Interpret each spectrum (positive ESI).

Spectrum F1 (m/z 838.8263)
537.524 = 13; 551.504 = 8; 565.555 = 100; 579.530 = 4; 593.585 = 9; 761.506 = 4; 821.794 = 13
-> Best ion formula, uncertain: C53H108NO5+. Elutes at 11.2 min.
Fragment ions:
- 821.794: C53H105O5+ loss of NH3
- 593.585: C39H77O3+
- 565.555: C37H73O3+
- 537.524: C35H69O3+

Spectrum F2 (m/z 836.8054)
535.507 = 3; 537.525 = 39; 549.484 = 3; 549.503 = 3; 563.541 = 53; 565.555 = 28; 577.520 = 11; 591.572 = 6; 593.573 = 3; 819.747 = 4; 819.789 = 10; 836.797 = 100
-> Level 3: C53H102O5 | [M+NH4]+ | TG O-50:1 or isomer. Elutes at 11.0 min.
Fragment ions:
- 836.797: precursor
- 565.555: C37H73O3+
- 563.541: C37H71O3+
- 537.525: C35H69O3+
- 535.507: C35H67O3+

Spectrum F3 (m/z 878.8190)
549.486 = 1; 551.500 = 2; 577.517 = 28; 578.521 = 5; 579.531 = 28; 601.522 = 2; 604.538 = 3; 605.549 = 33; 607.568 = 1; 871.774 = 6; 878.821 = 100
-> Lipid: TG 52:1 (C55H104O6, [M+NH4]+). Elutes at 10.9 min.
Fragment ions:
- 878.821: precursor
- 607.568: C39H75O4+
- 605.549: C39H73O4+
- 579.531: C37H71O4+
- 577.517: C37H69O4+
- 551.500: C35H67O4+
- 549.486: C35H65O4+

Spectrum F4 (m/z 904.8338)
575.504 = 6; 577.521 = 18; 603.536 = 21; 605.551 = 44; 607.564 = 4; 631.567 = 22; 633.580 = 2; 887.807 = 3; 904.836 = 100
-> Lipid: TG 54:2 (C57H106O6, [M+NH4]+). Sum composition; the individual chains are not resolved. Elutes at 10.9 min.
Fragment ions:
- 904.836: precursor
- 887.807: C57H107O6+ loss of NH3
- 633.580: C41H77O4+
- 631.567: C41H75O4+
- 607.564: C39H75O4+
- 605.551: C39H73O4+
- 603.536: C39H71O4+
- 577.521: C37H69O4+
- 575.504: C37H67O4+

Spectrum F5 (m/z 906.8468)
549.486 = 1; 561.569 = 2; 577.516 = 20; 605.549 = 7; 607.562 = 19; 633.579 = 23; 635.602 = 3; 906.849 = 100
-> [M+NH4]+ of TG 54:1, C57H108O6 (rule-based lipid annotation). Elutes at 11.1 min.
Fragment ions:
- 906.849: precursor
- 633.579: C41H77O4+
- 607.562: C39H75O4+
- 605.549: C39H73O4+
- 577.516: C37H69O4+
- 549.486: C35H65O4+

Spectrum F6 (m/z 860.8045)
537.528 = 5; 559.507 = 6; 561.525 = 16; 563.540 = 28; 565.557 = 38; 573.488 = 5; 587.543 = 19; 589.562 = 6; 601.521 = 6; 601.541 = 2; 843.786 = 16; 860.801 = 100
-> Ion C55H106NO5+, likely [M+NH4]+ of C55H102O5; structure open. Confidence 0.95. Elutes at 10.9 min.
Fragment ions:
- 860.801: precursor
- 587.543: C39H71O3+
- 565.557: C37H73O3+
- 563.540: C37H71O3+
- 561.525: C37H69O3+
- 559.507: C37H67O3+

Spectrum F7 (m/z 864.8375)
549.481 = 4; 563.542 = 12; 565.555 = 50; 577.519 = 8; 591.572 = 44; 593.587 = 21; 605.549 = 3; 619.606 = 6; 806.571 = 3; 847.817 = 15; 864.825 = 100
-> Best ion formula, uncertain: C55H110NO5+. Elutes at 11.3 min.
Fragment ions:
- 593.587: C39H77O3+
- 591.572: C39H75O3+
- 565.555: C37H73O3+
- 563.542: C37H71O3+

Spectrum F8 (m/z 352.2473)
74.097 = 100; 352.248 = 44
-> Composition C20H34NO4+; not identified further. Confidence 0.95. Elutes at 11.4 min.
Fragment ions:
- 352.248: precursor
- 74.097: C4H12N+

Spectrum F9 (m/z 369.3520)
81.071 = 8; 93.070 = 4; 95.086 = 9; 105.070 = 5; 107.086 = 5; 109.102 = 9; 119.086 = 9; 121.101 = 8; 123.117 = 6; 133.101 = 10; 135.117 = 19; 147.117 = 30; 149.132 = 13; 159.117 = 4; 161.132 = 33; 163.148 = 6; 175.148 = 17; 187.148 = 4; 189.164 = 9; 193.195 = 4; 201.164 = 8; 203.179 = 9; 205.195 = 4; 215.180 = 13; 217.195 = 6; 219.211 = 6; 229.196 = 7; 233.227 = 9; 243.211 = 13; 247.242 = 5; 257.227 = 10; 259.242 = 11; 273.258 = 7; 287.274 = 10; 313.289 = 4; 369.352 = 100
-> Composition C27H45+; not identified further. Confidence 1.00. Elutes at 11.0 min.
Fragment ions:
- 369.352: precursor
- 313.289: C23H37+ loss of C4H8
- 287.274: C21H35+ loss of C6H10
- 273.258: C20H33+ loss of C7H12
- 259.242: C19H31+
- 257.227: C19H29+
- 247.242: C18H31+
- 243.211: C18H27+
- 233.227: C17H29+
- 229.196: C17H25+
- 219.211: C16H27+
- 217.195: C16H25+
- 215.180: C16H23+
- 205.195: C15H25+
- 203.179: C15H23+
- 201.164: C15H21+
- 193.195: C14H25+
- 189.164: C14H21+
- 187.148: C14H19+
- 175.148: C13H19+
- 163.148: C12H19+
- 161.132: C12H17+
- 159.117: C12H15+
- 149.132: C11H17+
- 147.117: C11H15+
- 135.117: C10H15+
- 133.101: C10H13+
- 123.117: C9H15+
- 121.101: C9H13+
- 119.086: C9H11+
- 109.102: C8H13+
- 107.086: C8H11+
- 105.070: C8H9+
- 95.086: C7H11+
- 93.070: C7H9+

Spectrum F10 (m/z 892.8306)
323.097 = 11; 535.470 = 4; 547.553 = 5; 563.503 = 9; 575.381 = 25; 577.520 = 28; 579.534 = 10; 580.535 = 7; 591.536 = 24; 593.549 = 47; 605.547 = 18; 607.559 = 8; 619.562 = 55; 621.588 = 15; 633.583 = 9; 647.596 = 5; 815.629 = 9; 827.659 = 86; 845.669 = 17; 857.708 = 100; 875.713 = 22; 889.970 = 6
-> [M+NH4]+ of TG 53:1, C56H106O6 (rule-based lipid annotation). Only the total of carbons and double bonds is known. Elutes at 11.0 min.
Fragment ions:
- 647.596: C42H79O4+
- 633.583: C41H77O4+
- 619.562: C40H75O4+
- 605.547: C39H73O4+
- 593.549: C38H73O4+
- 591.536: C38H71O4+
- 579.534: C37H71O4+
- 577.520: C37H69O4+
- 563.503: C36H67O4+
- 535.470: C34H63O4+

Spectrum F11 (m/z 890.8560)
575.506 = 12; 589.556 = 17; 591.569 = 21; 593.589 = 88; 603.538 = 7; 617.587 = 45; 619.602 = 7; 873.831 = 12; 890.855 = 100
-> Best ion formula, uncertain: C57H112NO5+. Elutes at 11.3 min.
Fragment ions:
- 890.855: precursor
- 873.831: C57H109O5+ loss of NH3
- 619.602: C41H79O3+
- 617.587: C41H77O3+
- 593.589: C39H77O3+
- 591.569: C39H75O3+
- 589.556: C39H73O3+

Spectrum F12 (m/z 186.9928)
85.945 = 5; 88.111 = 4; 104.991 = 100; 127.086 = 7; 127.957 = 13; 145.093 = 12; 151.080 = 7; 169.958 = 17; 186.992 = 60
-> No annotation. Elutes at 11.2 min.

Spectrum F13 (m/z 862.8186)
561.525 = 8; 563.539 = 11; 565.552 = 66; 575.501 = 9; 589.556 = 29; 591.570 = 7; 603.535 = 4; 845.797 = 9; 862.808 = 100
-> C55H104O5, [M+NH4]+: TG O-52:2 or an isomer (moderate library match). Only the total of carbons and double bonds is known. Elutes at 11.1 min.
Fragment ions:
- 591.570: C39H75O3+
- 589.556: C39H73O3+
- 565.552: C37H73O3+

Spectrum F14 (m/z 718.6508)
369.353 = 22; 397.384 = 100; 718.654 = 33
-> Composition C49H84NO2+; not identified further. Confidence 1.00. Elutes at 10.9 min.
Fragment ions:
- 718.654: precursor
- 397.384: C29H49+
- 369.353: C27H45+

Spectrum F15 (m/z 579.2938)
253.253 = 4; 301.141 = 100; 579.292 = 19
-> Composition C32H44NaO8+; not identified further. Confidence 0.91. Elutes at 10.9 min.
Fragment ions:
- 579.292: precursor
- 253.253: C17H33O+

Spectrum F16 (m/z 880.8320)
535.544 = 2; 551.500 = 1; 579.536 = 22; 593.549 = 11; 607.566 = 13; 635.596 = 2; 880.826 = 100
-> Lipid: TG 52:0 (C55H106O6, [M+NH4]+). Sum composition; the individual chains are not resolved. Elutes at 11.1 min.
Fragment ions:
- 880.826: precursor
- 635.596: C41H79O4+
- 607.566: C39H75O4+
- 593.549: C38H73O4+
- 579.536: C37H71O4+
- 551.500: C35H67O4+
- 535.544: C36H71O2+

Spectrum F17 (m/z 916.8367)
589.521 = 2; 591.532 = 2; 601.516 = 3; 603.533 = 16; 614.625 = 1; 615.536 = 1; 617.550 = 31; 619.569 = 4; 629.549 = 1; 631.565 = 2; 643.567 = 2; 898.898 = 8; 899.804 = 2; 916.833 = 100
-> [M+NH4]+ of TG 55:3, C58H106O6 (rule-based lipid annotation). Elutes at 10.8 min.
Fragment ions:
- 916.833: precursor
- 899.804: C58H107O6+ loss of NH3
- 643.567: C42H75O4+
- 631.565: C41H75O4+
- 629.549: C41H73O4+
- 619.569: C40H75O4+
- 617.550: C40H73O4+
- 615.536: C40H71O4+
- 614.625: C42H80NO+
- 603.533: C39H71O4+
- 601.516: C39H69O4+
- 591.532: C38H71O4+
- 589.521: C38H69O4+

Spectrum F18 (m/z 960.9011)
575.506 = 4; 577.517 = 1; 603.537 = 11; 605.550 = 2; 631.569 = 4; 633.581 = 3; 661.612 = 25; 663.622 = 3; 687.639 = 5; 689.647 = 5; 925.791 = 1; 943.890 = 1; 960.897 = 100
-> [M+NH4]+ of TG 58:2, C61H114O6 (rule-based lipid annotation). Elutes at 11.4 min.
Fragment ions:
- 960.897: precursor
- 689.647: C45H85O4+
- 661.612: C43H81O4+
- 633.581: C41H77O4+
- 631.569: C41H75O4+
- 605.550: C39H73O4+
- 603.537: C39H71O4+
- 577.517: C37H69O4+
- 575.506: C37H67O4+

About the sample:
Organism: Mus musculus
Study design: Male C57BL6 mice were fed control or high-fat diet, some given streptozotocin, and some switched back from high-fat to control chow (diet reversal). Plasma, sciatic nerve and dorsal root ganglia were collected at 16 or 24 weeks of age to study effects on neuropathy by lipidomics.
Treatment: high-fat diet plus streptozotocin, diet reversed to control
Time: 24 weeks of age
Strain: C57BL/6
Material: plasma
Dataset: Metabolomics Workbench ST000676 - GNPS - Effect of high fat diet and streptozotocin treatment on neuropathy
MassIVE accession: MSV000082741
